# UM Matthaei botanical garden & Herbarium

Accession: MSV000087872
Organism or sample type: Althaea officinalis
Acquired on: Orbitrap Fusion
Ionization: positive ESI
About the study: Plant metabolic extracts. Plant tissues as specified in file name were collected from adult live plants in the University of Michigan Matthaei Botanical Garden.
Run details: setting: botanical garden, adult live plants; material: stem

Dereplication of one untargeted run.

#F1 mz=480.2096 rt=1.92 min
  mz 69.0342 abund 0.31 <C4H5O+>
  mz 71.0498 abund 0.43 <C4H7O+>
  mz 75.0447 abund 0.05 <C3H7O2+>
  mz 85.0289 abund 1.00 <C4H5O2+>
  mz 111.0444 abund 0.08 <C6H7O2+>
  mz 127.0392 abund 0.07 <C6H7O3+>
  mz 129.0547 abund 0.82 <C6H9O3+>
  mz 137.0597 abund 0.22 <C8H9O2+>
  mz 145.0497 abund 0.07 <C6H9O4+>
  mz 147.0652 abund 0.39 <C6H11O4+>
  mz 165.0548 abund 0.06 <C9H9O3+>
  mz 167.0703 abund 0.10
  mz 179.0702 abund 0.34 <C10H11O3+>
  mz 197.0807 abund 0.05 <C10H13O4+>
  mz 203.0703 abund 0.06 <C12H11O3+>
  mz 221.0808 abund 0.18 <C12H13O4+>
  mz 247.0965 abund 0.42 <C14H15O4+>
  mz 265.1075 abund 0.14
-> Ion C20H34NO12+, likely [M+NH4]+ of C20H30O12; structure open. Class: Organooxygen compounds.
Ranked candidates for C20H30O12 [M+NH4]+: COc1ccc(OC2OC(COC3OC(C)C(O)C(O)C3O)C(O)C(O)C2O)cc1OC (0.11); COc1ccc(OC2OC(CO)C(O)C(O)C2OC2OC(C)C(O)C(O)C2O)cc1OC (in silico) (0.07); COc1ccc(OC2OC(COC3OC(C)C(O)C(O)C3O)C(O)C(O)C2O)c(OC)c1 (in silico) (0.03); something else (0.79)

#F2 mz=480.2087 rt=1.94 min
  mz 69.0342 abund 0.34 <C4H5O+>
  mz 71.0499 abund 0.41 <C4H7O+>
  mz 75.0450 abund 0.07 <C3H7O2+>
  mz 83.0501 abund 0.09 <C5H7O+>
  mz 85.0290 abund 1.00 <C4H5O2+>
  mz 129.0550 abund 0.84 <C6H9O3+>
  mz 129.0642 abund 0.11
  mz 137.0598 abund 0.29 <C8H9O2+>
  mz 145.0497 abund 0.08 <C6H9O4+>
  mz 147.0554 abund 0.08
  mz 147.0653 abund 0.41 <C6H11O4+>
  mz 167.0704 abund 0.11
  mz 179.0706 abund 0.25 <C10H11O3+>
  mz 197.0815 abund 0.12
  mz 221.0809 abund 0.16 <C12H13O4+>
  mz 247.0972 abund 0.34 <C14H15O4+>
  mz 265.1079 abund 0.09
  mz 428.0640 abund 0.08
-> C20H30O12, seen as [M+NH4]+. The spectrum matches Verbasoside, C(COC1OC(CO)C(O)C(OC2OC(C)C(O)C(O)C2O)C1O)c1ccc(O)c(O)c1 (MSI level 2). Isomers are not excluded.

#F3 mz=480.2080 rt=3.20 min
  mz 57.0344 abund 0.06
  mz 69.0343 abund 0.33 <C4H5O+>
  mz 71.0498 abund 0.45 <C4H7O+>
  mz 75.0448 abund 0.06 <C3H7O2+>
  mz 85.0290 abund 1.00 <C4H5O2+>
  mz 111.0442 abund 0.06 <C6H7O2+>
  mz 129.0548 abund 0.68 <C6H9O3+>
  mz 137.0596 abund 0.28 <C8H9O2+>
  mz 145.0495 abund 0.08 <C6H9O4+>
  mz 147.0653 abund 0.39 <C6H11O4+>
  mz 165.0550 abund 0.07
  mz 167.0700 abund 0.14
  mz 179.0702 abund 0.34 <C10H11O3+>
  mz 221.0809 abund 0.18 <C12H13O4+>
  mz 247.0965 abund 0.43 <C14H15O4+>
  mz 265.1074 abund 0.13
  mz 334.2966 abund 0.12
  mz 422.2591 abund 0.05
-> Level 2: Verbasoside | C20H30O12 | [M+NH4]+ | C1(C)OC(OC2C(O)C(CO)OC(OCCc3ccc(O)c(O)c3)C2O)C(O)C(O)C1O Stereochemistry is not determined.

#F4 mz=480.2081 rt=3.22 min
  mz 57.0344 abund 0.06 <C3H5O+>
  mz 69.0342 abund 0.31 <C4H5O+>
  mz 71.0499 abund 0.48 <C4H7O+>
  mz 75.0448 abund 0.05 <C3H7O2+>
  mz 85.0290 abund 1.00 <C4H5O2+>
  mz 111.0445 abund 0.06 <C6H7O2+>
  mz 127.0392 abund 0.07 <C6H7O3+>
  mz 129.0548 abund 0.75 <C6H9O3+>
  mz 137.0598 abund 0.22 <C8H9O2+>
  mz 145.0499 abund 0.06 <C6H9O4+>
  mz 147.0652 abund 0.40 <C6H11O4+>
  mz 161.0597 abund 0.05 <C10H9O2+>
  mz 165.0551 abund 0.06 <C9H9O3+>
  mz 167.0705 abund 0.09
  mz 179.0703 abund 0.35 <C10H11O3+>
  mz 221.0809 abund 0.16 <C12H13O4+>
  mz 247.0967 abund 0.37 <C14H15O4+>
  mz 265.1066 abund 0.12
-> Ion C20H34NO12+, likely [M+NH4]+ of C20H30O12; structure open. Class: Organooxygen compounds.
Ranked candidates for C20H30O12 [M+NH4]+: COc1ccc(OC2OC(COC3OC(C)C(O)C(O)C3O)C(O)C(O)C2O)cc1OC (0.11); COc1ccc(OC2OC(CO)C(O)C(O)C2OC2OC(C)C(O)C(O)C2O)cc1OC (in silico) (0.07); COc1ccc(OC2OC(COC3OC(C)C(O)C(O)C3O)C(O)C(O)C2O)c(OC)c1 (in silico) (0.03); something else (0.79)

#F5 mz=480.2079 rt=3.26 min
  mz 69.0342 abund 0.31 <C4H5O+>
  mz 71.0498 abund 0.44 <C4H7O+>
  mz 75.0448 abund 0.08 <C3H7O2+>
  mz 85.0290 abund 1.00 <C4H5O2+>
  mz 127.0391 abund 0.08 <C6H7O3+>
  mz 129.0548 abund 0.88 <C6H9O3+>
  mz 137.0600 abund 0.22 <C8H9O2+>
  mz 147.0653 abund 0.38 <C6H11O4+>
  mz 161.0597 abund 0.07 <C10H9O2+>
  mz 165.0548 abund 0.07 <C9H9O3+>
  mz 167.0703 abund 0.08
  mz 179.0704 abund 0.38 <C10H11O3+>
  mz 197.0811 abund 0.07 <C10H13O4+>
  mz 221.0813 abund 0.21 <C12H13O4+>
  mz 247.0961 abund 0.39 <C14H15O4+>
  mz 265.1063 abund 0.15
  mz 349.1852 abund 0.07 <C16H29O8+>
  mz 409.0193 abund 0.06
-> Ion C20H34NO12+, likely [M+NH4]+ of C20H30O12; structure open.
Ranked candidates for C20H30O12 [M+NH4]+: COc1ccc(OC2OC(COC3OC(C)C(O)C(O)C3O)C(O)C(O)C2O)cc1OC (0.11); COc1ccc(OC2OC(CO)C(O)C(O)C2OC2OC(C)C(O)C(O)C2O)cc1OC (in silico) (0.07); COc1ccc(OC2OC(COC3OC(C)C(O)C(O)C3O)C(O)C(O)C2O)c(OC)c1 (in silico) (0.03); something else (0.79)

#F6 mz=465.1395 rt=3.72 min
  mz 83.0498 abund 0.34 <C5H7O+>
  mz 97.0286 abund 0.04 <C5H5O2+>
  mz 111.0443 abund 0.21 <C6H7O2+>
  mz 129.0548 abund 0.03
  mz 193.0497 abund 1.00 <C10H9O4+>
  mz 261.0759 abund 0.16 <C14H13O5+>
  mz 285.0752 abund 0.09 <C16H13O5+>
  mz 303.0512 abund 0.08 <C15H11O7+>
-> Best ion formula, uncertain: C22H25O11+.

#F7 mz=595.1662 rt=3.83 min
  mz 325.0706 abund 0.70 <C18H13O6+>
  mz 337.0710 abund 0.42 <C19H13O6+>
  mz 349.0708 abund 0.26
  mz 355.0800 abund 0.45 <C19H15O7+>
  mz 379.0811 abund 0.89
  mz 391.0815 abund 0.37
  mz 403.0824 abund 0.33
  mz 409.0919 abund 0.67
  mz 421.0909 abund 0.46
  mz 427.1026 abund 0.71 <C22H19O9+>
  mz 439.1025 abund 0.57
  mz 457.1131 abund 1.00 <C23H21O10+>
  mz 481.1128 abund 0.45 <C25H21O10+>
  mz 499.1235 abund 0.23 <C25H23O11+ loss of C2H8O4>
  mz 511.1228 abund 0.21 <C26H23O11+ loss of CH8O4>
  mz 523.1254 abund 0.30 <C27H23O11+ loss of H8O4>
  mz 541.1332 abund 0.32 <C27H25O12+ loss of 3 H2O>
  mz 559.1437 abund 0.23 <C27H27O13+ loss of 2 H2O>
-> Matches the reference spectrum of Vicenin 2. Formula C27H30O15, ion [M+H]+, structure O=c1cc(-c2ccc(O)cc2)oc2c(C3OC(CO)C(O)C(O)C3O)c(O)c(C3OC(CO)C(O)C(O)C3O)c(O)c12.

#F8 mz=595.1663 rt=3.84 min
  mz 325.0707 abund 0.69 <C18H13O6+>
  mz 337.0706 abund 0.39 <C19H13O6+>
  mz 349.0710 abund 0.22
  mz 355.0812 abund 0.38 <C19H15O7+>
  mz 379.0811 abund 0.81
  mz 391.0812 abund 0.30
  mz 403.0811 abund 0.28
  mz 409.0917 abund 0.71
  mz 421.0917 abund 0.42
  mz 427.1026 abund 0.60 <C22H19O9+>
  mz 439.1027 abund 0.52
  mz 457.1129 abund 1.00 <C23H21O10+>
  mz 475.1210 abund 0.19
  mz 481.1130 abund 0.38 <C25H21O10+>
  mz 511.1249 abund 0.21 <C26H23O11+ loss of CH8O4>
  mz 523.1248 abund 0.26 <C27H23O11+ loss of H8O4>
  mz 541.1351 abund 0.27 <C27H25O12+ loss of 3 H2O>
  mz 559.1454 abund 0.23 <C27H27O13+ loss of 2 H2O>
-> Neutral formula C27H30O15 ([M+H]+); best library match Vicenin 2, SMILES O=c1cc(-c2ccc(O)cc2)oc2c(C3OC(CO)C(O)C(O)C3O)c(O)c(C3OC(CO)C(O)C(O)C3O)c(O)c12. Isomers are not excluded.

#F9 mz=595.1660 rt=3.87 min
  mz 307.0594 abund 0.23 <C18H11O5+>
  mz 325.0709 abund 0.74 <C18H13O6+>
  mz 337.0713 abund 0.42 <C19H13O6+>
  mz 349.0707 abund 0.22
  mz 355.0805 abund 0.40 <C19H15O7+>
  mz 379.0815 abund 0.81
  mz 391.0812 abund 0.28
  mz 403.0810 abund 0.27
  mz 409.0917 abund 0.66
  mz 421.0919 abund 0.46
  mz 427.1028 abund 0.65 <C22H19O9+>
  mz 439.1020 abund 0.61
  mz 457.1135 abund 1.00 <C23H21O10+>
  mz 475.1227 abund 0.26
  mz 481.1124 abund 0.49 <C25H21O10+>
  mz 499.1227 abund 0.24 <C25H23O11+ loss of C2H8O4>
  mz 523.1243 abund 0.24 <C27H23O11+ loss of H8O4>
  mz 541.1355 abund 0.37 <C27H25O12+ loss of 3 H2O>
-> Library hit: Vicenin 2; C27H30O15; [M+H]+; O=c1cc(-c2ccc(O)cc2)oc2c(C3OC(CO)C(O)C(O)C3O)c(O)c(C3OC(CO)C(O)C(O)C3O)c(O)c12.

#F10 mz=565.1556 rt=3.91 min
  mz 325.0718 abund 0.33 <C18H13O6+>
  mz 334.2892 abund 0.19
  mz 337.0702 abund 0.15 <C19H13O6+>
  mz 349.0714 abund 0.23
  mz 379.0806 abund 0.64
  mz 391.0808 abund 0.38
  mz 397.0891 abund 0.15
  mz 403.0829 abund 0.13 <C23H15O7+>
  mz 409.0914 abund 1.00
  mz 427.1026 abund 0.82 <C22H19O9+>
  mz 433.0924 abund 0.22 <C24H17O8+>
  mz 457.1135 abund 0.13
  mz 463.1044 abund 0.14 <C25H19O9+>
  mz 481.1136 abund 0.38 <C25H21O10+ loss of CH8O4>
  mz 493.1139 abund 0.20 <C26H21O10+ loss of H8O4>
  mz 499.1231 abund 0.19 <C25H23O11+ loss of CH6O3>
  mz 511.1243 abund 0.57 <C26H23O11+ loss of 3 H2O>
  mz 529.1347 abund 0.32 <C26H25O12+ loss of 2 H2O>
-> Putatively Isoschaftoside (C26H28O14, [M+H]+): O=c1cc(-c2ccc(O)cc2)oc2c(C3OC(CO)C(O)C(O)C3O)c(O)c(C3OCC(O)C(O)C3O)c(O)c12 The isomer Schaftoside (O=c1cc(-c2ccc(O)cc2)oc2c(C3OCC(O)C(O)C3O)c(O)c(C3OC(CO)C(O)C(O)C3O)c(O)c12) fits about as well.

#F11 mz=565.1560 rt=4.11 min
  mz 325.0701 abund 0.29 <C18H13O6+>
  mz 337.0706 abund 0.18 <C19H13O6+>
  mz 349.0714 abund 0.17
  mz 379.0811 abund 0.56
  mz 391.0813 abund 0.52
  mz 397.0914 abund 0.15 <C21H17O8+>
  mz 409.0919 abund 0.92
  mz 427.1025 abund 1.00 <C22H19O9+>
  mz 433.0910 abund 0.22 <C24H17O8+>
  mz 457.1082 abund 0.13
  mz 463.1030 abund 0.12 <C25H19O9+>
  mz 475.1081 abund 0.14 <C19H23O14+ loss of C7H6>
  mz 481.1125 abund 0.43 <C25H21O10+ loss of CH8O4>
  mz 493.1120 abund 0.18 <C26H21O10+ loss of H8O4>
  mz 499.1239 abund 0.23 <C25H23O11+ loss of CH6O3>
  mz 511.1232 abund 0.63 <C26H23O11+ loss of 3 H2O>
  mz 529.1335 abund 0.30 <C26H25O12+ loss of 2 H2O>
  mz 547.1442 abund 0.15
-> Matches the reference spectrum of Isoschaftoside. Formula C26H28O14, ion [M+H]+, structure O=c1cc(-c2ccc(O)cc2)oc2c(C3OC(CO)C(O)C(O)C3O)c(O)c(C3OCC(O)C(O)C3O)c(O)c12. The spectrum does not separate it from Schaftoside (O=c1cc(-c2ccc(O)cc2)oc2c(C3OCC(O)C(O)C3O)c(O)c(C3OC(CO)C(O)C(O)C3O)c(O)c12).

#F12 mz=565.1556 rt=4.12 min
  mz 325.0689 abund 0.28
  mz 337.0698 abund 0.12 <C19H13O6+>
  mz 349.0699 abund 0.20
  mz 379.0815 abund 0.40
  mz 391.0803 abund 0.38
  mz 397.0904 abund 0.12
  mz 409.0912 abund 1.00
  mz 427.1020 abund 0.75 <C22H19O9+>
  mz 433.0905 abund 0.12 <C24H17O8+>
  mz 457.0978 abund 0.10
  mz 463.0990 abund 0.10
  mz 475.1048 abund 0.11 <C26H19O9+ loss of H10O5>
  mz 481.1127 abund 0.32 <C25H21O10+ loss of CH8O4>
  mz 493.1134 abund 0.19 <C26H21O10+ loss of H8O4>
  mz 499.1241 abund 0.21 <C25H23O11+ loss of CH6O3>
  mz 511.1237 abund 0.51 <C26H23O11+ loss of 3 H2O>
  mz 529.1344 abund 0.24 <C26H25O12+ loss of 2 H2O>
  mz 547.1461 abund 0.12
-> C26H28O14, seen as [M+H]+. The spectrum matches Isoschaftoside, O=c1cc(-c2ccc(O)cc2)oc2c(C3OC(CO)C(O)C(O)C3O)c(O)c(C3OCC(O)C(O)C3O)c(O)c12 (MSI level 2). Ambiguous: Schaftoside (O=c1cc(-c2ccc(O)cc2)oc2c(C3OCC(O)C(O)C3O)c(O)c(C3OC(CO)C(O)C(O)C3O)c(O)c12) fits too.

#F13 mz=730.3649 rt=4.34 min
  mz 85.0290 abund 0.10 <C4H5O2+>
  mz 97.0287 abund 0.03 <C5H5O2+>
  mz 127.0393 abund 0.05 <C6H7O3+>
  mz 145.0495 abund 0.06 <C6H9O4+>
  mz 328.2284 abund 0.05
  mz 346.2366 abund 0.05
  mz 406.2588 abund 1.00 <C23H36NO5+>
  mz 568.3090 abund 0.04
  mz 730.3658 abund 0.11 <C35H56NO15+ precursor>
-> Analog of Steviolbioside (C=C1CC23CCC4C(C)(C(=O)O)CCCC4(C)C2CCC1(OC1OC(CO)C(O)C(O)C1OC1OC(CO)C(O)C(O)C1O)C3); mass difference +87.0320, +C3H5NO2. Ion C35H56NO15+, neutral C35H55NO15. Treat the relationship as a lead only.

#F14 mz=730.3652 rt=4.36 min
  mz 85.0289 abund 0.12 <C4H5O2+>
  mz 97.0290 abund 0.03 <C5H5O2+>
  mz 127.0390 abund 0.06 <C6H7O3+>
  mz 145.0495 abund 0.07 <C6H9O4+>
  mz 328.2285 abund 0.06
  mz 346.2375 abund 0.05
  mz 406.2588 abund 1.00 <C23H36NO5+>
  mz 568.3098 abund 0.04
  mz 730.3647 abund 0.11 <C35H56NO15+ precursor>
-> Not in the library, but it fragments like Steviolbioside (C=C1CC23CCC4C(C)(C(=O)O)CCCC4(C)C2CCC1(OC1OC(CO)C(O)C(O)C1OC1OC(CO)C(O)C(O)C1O)C3) offset by +87.0320 = +C3H5NO2. Ion C35H56NO15+, neutral C35H55NO15. The link is tentative.

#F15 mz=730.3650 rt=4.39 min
  mz 85.0290 abund 0.10 <C4H5O2+>
  mz 97.0288 abund 0.03 <C5H5O2+>
  mz 127.0391 abund 0.07 <C6H7O3+>
  mz 145.0497 abund 0.07 <C6H9O4+>
  mz 328.2270 abund 0.04
  mz 346.2372 abund 0.05
  mz 364.2487 abund 0.04
  mz 406.2589 abund 1.00 <C23H36NO5+>
  mz 568.3132 abund 0.05 <C29H46NO10+>
  mz 730.3659 abund 0.11 <C35H56NO15+ precursor>
-> Level 3: related to the [M+H]+ ion of Steviolbioside, C=C1CC23CCC4C(C)(C(=O)O)CCCC4(C)C2CCC1(OC1OC(CO)C(O)C(O)C1OC1OC(CO)C(O)C(O)C1O)C3, with +C3H5NO2 (+87.0320 Da). So [M+H]+ of C35H55NO15. Treat the relationship as a lead only.

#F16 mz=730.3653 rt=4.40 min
  mz 85.0290 abund 0.13 <C4H5O2+>
  mz 97.0288 abund 0.04 <C5H5O2+>
  mz 109.0285 abund 0.03 <C6H5O2+>
  mz 127.0392 abund 0.08 <C6H7O3+>
  mz 145.0496 abund 0.07 <C6H9O4+>
  mz 328.2268 abund 0.06
  mz 346.2394 abund 0.06
  mz 364.2480 abund 0.05
  mz 406.2587 abund 1.00 <C23H36NO5+>
  mz 568.3102 abund 0.05 <C29H46NO10+>
  mz 730.3651 abund 0.12 <C35H56NO15+ precursor>
-> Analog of Steviolbioside (C=C1CC23CCC4C(C)(C(=O)O)CCCC4(C)C2CCC1(OC1OC(CO)C(O)C(O)C1OC1OC(CO)C(O)C(O)C1O)C3); mass difference +87.0320, +C3H5NO2. That gives C35H55NO15 ([M+H]+). The scaffold is a hypothesis.

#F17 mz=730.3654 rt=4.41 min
  mz 85.0290 abund 0.12 <C4H5O2+>
  mz 97.0290 abund 0.03 <C5H5O2+>
  mz 109.0287 abund 0.05 <C6H5O2+>
  mz 127.0392 abund 0.08 <C6H7O3+>
  mz 145.0496 abund 0.08 <C6H9O4+>
  mz 205.0708 abund 0.03
  mz 328.2278 abund 0.06
  mz 346.2365 abund 0.05
  mz 364.2496 abund 0.05
  mz 406.2590 abund 1.00 <C23H36NO5+>
  mz 568.3134 abund 0.04 <C29H46NO10+>
  mz 730.3658 abund 0.13 <C35H56NO15+ precursor>
-> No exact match. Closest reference: Steviolbioside, C=C1CC23CCC4C(C)(C(=O)O)CCCC4(C)C2CCC1(OC1OC(CO)C(O)C(O)C1OC1OC(CO)C(O)C(O)C1O)C3 ([M+H]+ 643.3324), shifted by +87.0320 (+C3H5NO2). So [M+H]+ of C35H55NO15. The formula is firmer than the structure.

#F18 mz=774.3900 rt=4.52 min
  mz 85.0290 abund 0.06 <C4H5O2+>
  mz 97.0287 abund 0.04
  mz 109.0288 abund 0.26 <C6H5O2+>
  mz 127.0392 abund 0.21 <C6H7O3+>
  mz 145.0496 abund 0.06 <C6H9O4+>
  mz 169.0492 abund 0.03
  mz 187.0596 abund 0.09 <C8H11O5+>
  mz 205.0708 abund 0.18 <C8H13O6+>
  mz 312.2330 abund 0.07 <C21H30NO+>
  mz 330.2424 abund 0.06 <C21H32NO2+>
  mz 390.2644 abund 0.06 <C23H36NO4+>
  mz 408.2743 abund 1.00 <C23H38NO5+>
  mz 774.3887 abund 0.07 <C37H60NO16+ precursor>
-> Ion formula C37H60NO16+; adduct and structure open.

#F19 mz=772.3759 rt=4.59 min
  mz 60.9341 abund 0.04
  mz 81.0346 abund 0.04 <C5H5O+>
  mz 85.0289 abund 0.09 <C4H5O2+>
  mz 89.0047 abund 0.04
  mz 97.0286 abund 0.04
  mz 109.0289 abund 0.19 <C6H5O2+>
  mz 127.0390 abund 0.20 <C6H7O3+>
  mz 145.0494 abund 0.06 <C6H9O4+>
  mz 152.0552 abund 0.04
  mz 169.0498 abund 0.04 <C8H9O4+>
  mz 187.0607 abund 0.08 <C8H11O5+>
  mz 205.0709 abund 0.16 <C8H13O6+>
  mz 285.1566 abund 0.04
  mz 328.2260 abund 0.05 <C21H30NO2+>
  mz 406.2582 abund 1.00 <C23H36NO5+>
  mz 406.3099 abund 0.06 <C28H40NO+>
  mz 673.7063 abund 0.06
-> Ion C37H58NO16+, likely [M+H]+ of C37H57NO16; structure open.

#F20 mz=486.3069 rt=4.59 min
  mz 85.0288 abund 0.07 <C4H5O2+>
  mz 109.9981 abund 0.03
  mz 123.0443 abund 0.05 <C7H7O2+>
  mz 142.0868 abund 0.03
  mz 288.2317 abund 0.06 <C19H30NO+>
  mz 306.2426 abund 0.65 <C19H32NO2+>
  mz 324.2531 abund 1.00 <C19H34NO3+>
  mz 334.2893 abund 0.08
  mz 334.3335 abund 0.06
  mz 450.2899 abund 0.04
  mz 468.2924 abund 0.05
  mz 486.3071 abund 0.45 <C25H44NO8+ precursor>
-> Ion C25H44NO8+, likely [M+H]+ of C25H43NO8; structure open.

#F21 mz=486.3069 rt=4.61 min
  mz 85.0288 abund 0.05 <C4H5O2+>
  mz 123.0442 abund 0.04 <C7H7O2+>
  mz 127.0388 abund 0.04
  mz 288.2316 abund 0.07 <C19H30NO+>
  mz 306.2425 abund 0.51 <C19H32NO2+>
  mz 324.2533 abund 1.00 <C19H34NO3+>
  mz 334.2840 abund 0.05
  mz 334.3245 abund 0.04
  mz 348.2523 abund 0.03
  mz 468.2976 abund 0.06 <C25H42NO7+ loss of H2O>
  mz 486.3067 abund 0.44 <C25H44NO8+ precursor>
-> Ion C25H44NO8+, likely [M+H]+ of C25H43NO8; structure open.

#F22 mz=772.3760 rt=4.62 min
  mz 109.0286 abund 0.09 <C6H5O2+>
  mz 127.0394 abund 0.08 <C6H7O3+>
  mz 145.0496 abund 0.04 <C6H9O4+>
  mz 187.0603 abund 0.06 <C8H11O5+>
  mz 205.0707 abund 0.13 <C8H13O6+>
  mz 406.2586 abund 1.00 <C23H36NO5+>
  mz 610.3248 abund 0.05 <C31H48NO11+>
  mz 772.3771 abund 0.49 <C37H58NO16+ precursor>
-> Ion C37H58NO16+, likely [M+H]+ of C37H57NO16; structure open.

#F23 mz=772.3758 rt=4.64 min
  mz 69.0341 abund 0.04 <C4H5O+>
  mz 85.0290 abund 0.22 <C4H5O2+>
  mz 97.0288 abund 0.09 <C5H5O2+>
  mz 99.0444 abund 0.03
  mz 109.0287 abund 0.54 <C6H5O2+>
  mz 127.0391 abund 0.47 <C6H7O3+>
  mz 139.0388 abund 0.05 <C7H7O3+>
  mz 145.0497 abund 0.16 <C6H9O4+>
  mz 169.0496 abund 0.14 <C8H9O4+>
  mz 187.0603 abund 0.21 <C8H11O5+>
  mz 205.0707 abund 0.54 <C8H13O6+>
  mz 328.2267 abund 0.07 <C21H30NO2+>
  mz 346.2383 abund 0.07 <C21H32NO3+>
  mz 406.2588 abund 1.00 <C23H36NO5+>
  mz 610.3227 abund 0.05 <C31H48NO11+>
  mz 772.3759 abund 0.11 <C37H58NO16+ precursor>
-> Ion C37H58NO16+, likely [M+H]+ of C37H57NO16; structure open.

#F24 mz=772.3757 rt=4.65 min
  mz 69.0343 abund 0.05 <C4H5O+>
  mz 85.0290 abund 0.19 <C4H5O2+>
  mz 97.0290 abund 0.11 <C5H5O2+>
  mz 99.0444 abund 0.05 <C5H7O2+>
  mz 109.0287 abund 0.54 <C6H5O2+>
  mz 127.0392 abund 0.51 <C6H7O3+>
  mz 139.0388 abund 0.04 <C7H7O3+>
  mz 145.0496 abund 0.17 <C6H9O4+>
  mz 169.0497 abund 0.14 <C8H9O4+>
  mz 187.0602 abund 0.23 <C8H11O5+>
  mz 205.0708 abund 0.54 <C8H13O6+>
  mz 328.2255 abund 0.06
  mz 346.2393 abund 0.05 <C21H32NO3+>
  mz 406.2589 abund 1.00 <C23H36NO5+>
  mz 610.3186 abund 0.07
  mz 772.3752 abund 0.13 <C37H58NO16+ precursor>
-> Ion C37H58NO16+, likely [M+H]+ of C37H57NO16; structure open.

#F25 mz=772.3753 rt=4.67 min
  mz 69.0342 abund 0.04
  mz 85.0290 abund 0.13 <C4H5O2+>
  mz 97.0290 abund 0.07 <C5H5O2+>
  mz 109.0288 abund 0.30 <C6H5O2+>
  mz 127.0392 abund 0.28 <C6H7O3+>
  mz 145.0496 abund 0.13 <C6H9O4+>
  mz 169.0497 abund 0.08 <C8H9O4+>
  mz 187.0602 abund 0.09 <C8H11O5+>
  mz 205.0707 abund 0.27 <C8H13O6+>
  mz 328.2282 abund 0.06 <C21H30NO2+>
  mz 346.2384 abund 0.05 <C21H32NO3+>
  mz 406.2586 abund 1.00 <C23H36NO5+>
  mz 610.3204 abund 0.03
  mz 772.3826 abund 0.07 <C37H58NO16+ precursor>
-> Ion C37H58NO16+, likely [M+H]+ of C37H57NO16; structure open.

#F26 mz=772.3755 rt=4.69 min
  mz 85.0290 abund 0.06 <C4H5O2+>
  mz 97.0287 abund 0.03
  mz 109.0288 abund 0.23 <C6H5O2+>
  mz 127.0392 abund 0.20 <C6H7O3+>
  mz 145.0496 abund 0.06 <C6H9O4+>
  mz 169.0492 abund 0.04 <C8H9O4+>
  mz 187.0606 abund 0.07 <C8H11O5+>
  mz 205.0708 abund 0.12 <C8H13O6+>
  mz 328.2270 abund 0.05 <C21H30NO2+>
  mz 346.2374 abund 0.05 <C21H32NO3+>
  mz 406.2589 abund 1.00 <C23H36NO5+>
  mz 772.3840 abund 0.05 <C37H58NO16+ precursor>
-> Ion formula C37H58NO16+; adduct and structure open.

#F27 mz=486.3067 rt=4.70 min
  mz 85.0290 abund 0.07 <C4H5O2+>
  mz 123.0443 abund 0.06 <C7H7O2+>
  mz 127.0392 abund 0.03
  mz 306.2428 abund 0.63 <C19H32NO2+>
  mz 324.2533 abund 1.00 <C19H34NO3+>
  mz 348.2532 abund 0.04
  mz 366.2644 abund 0.03
  mz 450.2847 abund 0.04 <C25H40NO6+ loss of 2 H2O>
  mz 468.2971 abund 0.05 <C25H42NO7+ loss of H2O>
  mz 486.3065 abund 0.44 <C25H44NO8+ precursor>
-> Ion C25H44NO8+, likely [M+H]+ of C25H43NO8; structure open.

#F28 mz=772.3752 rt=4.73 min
  mz 85.0289 abund 0.05 <C4H5O2+>
  mz 97.0290 abund 0.04
  mz 109.0288 abund 0.20 <C6H5O2+>
  mz 127.0390 abund 0.14 <C6H7O3+>
  mz 145.0496 abund 0.06 <C6H9O4+>
  mz 169.0499 abund 0.05 <C8H9O4+>
  mz 187.0602 abund 0.07 <C8H11O5+>
  mz 205.0704 abund 0.08 <C8H13O6+>
  mz 328.2265 abund 0.07 <C21H30NO2+>
  mz 346.2372 abund 0.05 <C21H32NO3+>
  mz 406.2589 abund 1.00 <C23H36NO5+>
-> Ion formula C37H58NO16+; adduct and structure open.

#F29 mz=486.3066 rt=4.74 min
  mz 85.0289 abund 0.07 <C4H5O2+>
  mz 123.0442 abund 0.04 <C7H7O2+>
  mz 306.2426 abund 0.58 <C19H32NO2+>
  mz 324.2533 abund 1.00 <C19H34NO3+>
  mz 366.2628 abund 0.05 <C21H36NO4+>
  mz 450.2855 abund 0.04
  mz 468.2956 abund 0.04 <C25H42NO7+ loss of H2O>
  mz 486.3062 abund 0.47 <C25H44NO8+ precursor>
-> Ion C25H44NO8+, likely [M+H]+ of C25H43NO8; structure open.
